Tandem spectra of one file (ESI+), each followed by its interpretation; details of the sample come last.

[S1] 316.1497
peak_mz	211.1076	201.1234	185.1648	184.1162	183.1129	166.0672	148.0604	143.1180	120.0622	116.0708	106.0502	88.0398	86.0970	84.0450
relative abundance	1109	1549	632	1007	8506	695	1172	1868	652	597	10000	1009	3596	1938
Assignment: The ion is C13H22N3O6+. Eluted at 0.6 min.
Peak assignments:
m/z 211.1076 C10H15N2O3+
m/z 201.1234 C9H17N2O3+
m/z 185.1648 C10H21N2O+
m/z 183.1129 C9H15N2O2+
m/z 148.0604 C5H10NO4+
m/z 143.1180 C7H15N2O+
m/z 116.0708 C5H10NO2+
m/z 106.0502 C3H8NO3+
m/z 88.0398 C3H6NO2+
m/z 86.0970 C5H12N+
m/z 84.0450 C4H6NO+

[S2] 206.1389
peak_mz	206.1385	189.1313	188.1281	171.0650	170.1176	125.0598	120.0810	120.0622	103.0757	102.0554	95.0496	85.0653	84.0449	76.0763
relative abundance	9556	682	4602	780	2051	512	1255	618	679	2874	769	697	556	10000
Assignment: Tentative: Dexpanthenol (C9H19NO4, [M+H]+), CC(C)(CO)C(O)C(=O)NCCCO, or a close isomer. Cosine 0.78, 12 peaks. Eluted at 0.7 min.
Peak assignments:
m/z 206.1385 C9H20NO4+ (precursor)
m/z 188.1281 C9H18NO3+
m/z 170.1176 C9H16NO2+
m/z 103.0757 C5H11O2+
m/z 102.0554 C4H8NO2+
m/z 95.0496 C6H7O+
m/z 85.0653 C5H9O+
m/z 84.0449 C4H6NO+
m/z 76.0763 C3H10NO+

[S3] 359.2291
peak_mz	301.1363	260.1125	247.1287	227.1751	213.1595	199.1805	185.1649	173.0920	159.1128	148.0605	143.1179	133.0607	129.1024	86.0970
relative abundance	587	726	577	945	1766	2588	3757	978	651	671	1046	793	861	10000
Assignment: Ion C16H31N4O5+, likely [M+H]+ of C16H30N4O5; structure open. Eluted at 0.7 min.
Peak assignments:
m/z 247.1287 C10H19N2O5+
m/z 227.1751 C12H23N2O2+
m/z 213.1595 C11H21N2O2+
m/z 199.1805 C11H23N2O+
m/z 185.1649 C10H21N2O+
m/z 173.0920 C7H13N2O3+
m/z 159.1128 C7H15N2O2+
m/z 148.0605 C5H10NO4+
m/z 143.1179 C7H15N2O+
m/z 133.0607 C4H9N2O3+
m/z 129.1024 C6H13N2O+
m/z 86.0970 C5H12N+

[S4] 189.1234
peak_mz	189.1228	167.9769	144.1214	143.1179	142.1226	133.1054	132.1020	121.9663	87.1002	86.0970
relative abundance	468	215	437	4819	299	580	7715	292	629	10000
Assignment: The ion is C8H17N2O3+. Eluted at 0.7 min.
Peak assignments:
m/z 189.1228 C8H17N2O3+ (precursor)
m/z 143.1179 C7H15N2O+
m/z 132.1020 C6H14NO2+
m/z 86.0970 C5H12N+

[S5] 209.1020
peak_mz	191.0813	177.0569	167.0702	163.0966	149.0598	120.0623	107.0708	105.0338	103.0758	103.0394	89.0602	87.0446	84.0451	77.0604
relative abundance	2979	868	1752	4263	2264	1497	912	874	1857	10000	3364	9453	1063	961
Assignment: The ion is C8H17O6+. Eluted at 0.7 min.
Peak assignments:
m/z 163.0966 C7H15O4+
m/z 107.0708 C4H11O3+
m/z 105.0338 C7H5O+
m/z 103.0758 C5H11O2+
m/z 103.0394 C4H7O3+
m/z 89.0602 C4H9O2+
m/z 87.0446 C4H7O2+
m/z 77.0604 C3H9O2+

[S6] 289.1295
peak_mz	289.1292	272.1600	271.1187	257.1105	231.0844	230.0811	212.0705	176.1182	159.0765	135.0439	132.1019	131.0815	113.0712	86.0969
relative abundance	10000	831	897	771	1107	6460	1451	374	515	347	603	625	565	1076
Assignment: The ion is C14H17N4O3+. Eluted at 0.7 min.
Peak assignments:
m/z 289.1292 C14H17N4O3+ (precursor)
m/z 271.1187 C14H15N4O2+
m/z 230.0811 C13H12NO3+
m/z 212.0705 C13H10NO2+
m/z 176.1182 C10H14N3+
m/z 159.0765 C6H11N2O3+
m/z 135.0439 C8H7O2+
m/z 131.0815 C5H11N2O2+
m/z 113.0712 C5H9N2O+
m/z 86.0969 C5H12N+

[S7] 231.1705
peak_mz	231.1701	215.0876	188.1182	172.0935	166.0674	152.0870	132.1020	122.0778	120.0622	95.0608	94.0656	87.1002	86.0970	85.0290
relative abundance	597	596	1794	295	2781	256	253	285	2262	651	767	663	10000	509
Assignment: Ion C11H23N2O3+, likely [M+H]+ of C11H22N2O3; structure open. Eluted at 0.7 min.
Peak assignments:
m/z 231.1701 C11H23N2O3+ (precursor)
m/z 95.0608 C5H7N2+
m/z 94.0656 C6H8N+
m/z 86.0970 C5H12N+
m/z 85.0290 C4H5O2+

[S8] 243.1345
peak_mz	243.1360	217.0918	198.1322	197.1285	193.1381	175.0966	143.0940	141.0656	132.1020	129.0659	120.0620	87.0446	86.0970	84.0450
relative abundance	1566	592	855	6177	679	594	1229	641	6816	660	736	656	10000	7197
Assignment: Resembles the [M+H]+ spectrum of Pyroglutamylvaline (CC(C)C(NC(=O)C1CCC(=O)N1)C(=O)O, m/z 229.1183); the precursor differs by +CH2. Ion C11H19N2O4+, neutral C11H18N2O4. The link is tentative. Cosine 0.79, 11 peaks. Eluted at 0.7 min.
Peak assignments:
m/z 243.1360 C11H19N2O4+ (precursor)
m/z 197.1285 C10H17N2O2+
m/z 132.1020 C6H14NO2+
m/z 129.0659 C5H9N2O2+
m/z 86.0970 C5H12N+
m/z 84.0450 C4H6NO+

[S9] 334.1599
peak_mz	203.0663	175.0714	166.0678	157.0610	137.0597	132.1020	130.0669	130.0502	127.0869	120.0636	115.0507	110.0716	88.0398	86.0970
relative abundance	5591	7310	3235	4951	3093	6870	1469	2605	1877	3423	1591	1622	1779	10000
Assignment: Ion C13H24N3O7+, likely [M+H]+ of C13H23N3O7; structure open. Eluted at 0.8 min.
Possible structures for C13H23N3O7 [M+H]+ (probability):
0.08 Ser-Asp-Leu, CC(C)CC(NC(=O)C(CC(=O)O)NC(=O)C(N)CO)C(=O)O
0.05 Ser-Asp-Ile, CCC(C)C(NC(=O)C(CC(=O)O)NC(=O)C(N)CO)C(=O)O
0.87 something else
Peak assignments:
m/z 203.0663 C7H11N2O5+
m/z 175.0714 C6H11N2O4+
m/z 157.0610 C6H9N2O3+
m/z 137.0597 C8H9O2+
m/z 132.1020 C6H14NO2+
m/z 130.0502 C5H8NO3+
m/z 127.0869 C6H11N2O+
m/z 115.0507 C4H7N2O2+
m/z 110.0716 C5H8N3+
m/z 88.0398 C3H6NO2+
m/z 86.0970 C5H12N+

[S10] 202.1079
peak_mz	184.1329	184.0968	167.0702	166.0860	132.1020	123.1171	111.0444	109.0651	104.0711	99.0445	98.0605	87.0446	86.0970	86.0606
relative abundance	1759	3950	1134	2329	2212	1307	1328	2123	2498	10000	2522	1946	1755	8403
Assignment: The ion is C9H16NO4+. Possibly formed in the source. Eluted at 0.8 min.
Peak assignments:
m/z 184.0968 C9H14NO3+
m/z 167.0702 C9H11O3+
m/z 166.0860 C9H12NO2+
m/z 132.1020 C6H14NO2+
m/z 111.0444 C6H7O2+
m/z 109.0651 C7H9O+
m/z 104.0711 C4H10NO2+
m/z 99.0445 C5H7O2+
m/z 98.0605 C5H8NO+
m/z 87.0446 C4H7O2+
m/z 86.0970 C5H12N+
m/z 86.0606 C4H8NO+

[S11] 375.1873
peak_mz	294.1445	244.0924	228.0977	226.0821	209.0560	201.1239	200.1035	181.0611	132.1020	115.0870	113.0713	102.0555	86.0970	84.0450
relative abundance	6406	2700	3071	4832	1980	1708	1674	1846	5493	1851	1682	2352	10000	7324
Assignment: Ion C15H27N4O7+, likely [M+H]+ of C15H26N4O7; structure open. Class: Polypeptides. Eluted at 0.9 min.
Peak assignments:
m/z 294.1445 C14H20N3O4+
m/z 244.0924 C9H14N3O5+
m/z 228.0977 C9H14N3O4+
m/z 226.0821 C9H12N3O4+
m/z 201.1239 C9H17N2O3+
m/z 200.1035 C8H14N3O3+
m/z 181.0611 C8H9N2O3+
m/z 132.1020 C6H14NO2+
m/z 115.0870 C5H11N2O+
m/z 113.0713 C5H9N2O+
m/z 102.0555 C4H8NO2+
m/z 86.0970 C5H12N+
m/z 84.0450 C4H6NO+

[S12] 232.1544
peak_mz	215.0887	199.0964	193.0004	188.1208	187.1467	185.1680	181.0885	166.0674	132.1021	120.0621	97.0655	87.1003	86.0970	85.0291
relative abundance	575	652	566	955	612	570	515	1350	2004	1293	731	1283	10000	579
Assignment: The ion is C11H22NO4+. Eluted at 0.9 min.
Peak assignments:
m/z 132.1021 C6H14NO2+
m/z 97.0655 C6H9O+
m/z 86.0970 C5H12N+
m/z 85.0291 C4H5O2+

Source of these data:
Species named by the depositors: Homo sapiens
Acquired on: Q Exactive
Preparation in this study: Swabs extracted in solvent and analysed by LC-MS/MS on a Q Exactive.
Area: driver
Material: car surface swab
Dataset: MS Group 3 through 3
Accession: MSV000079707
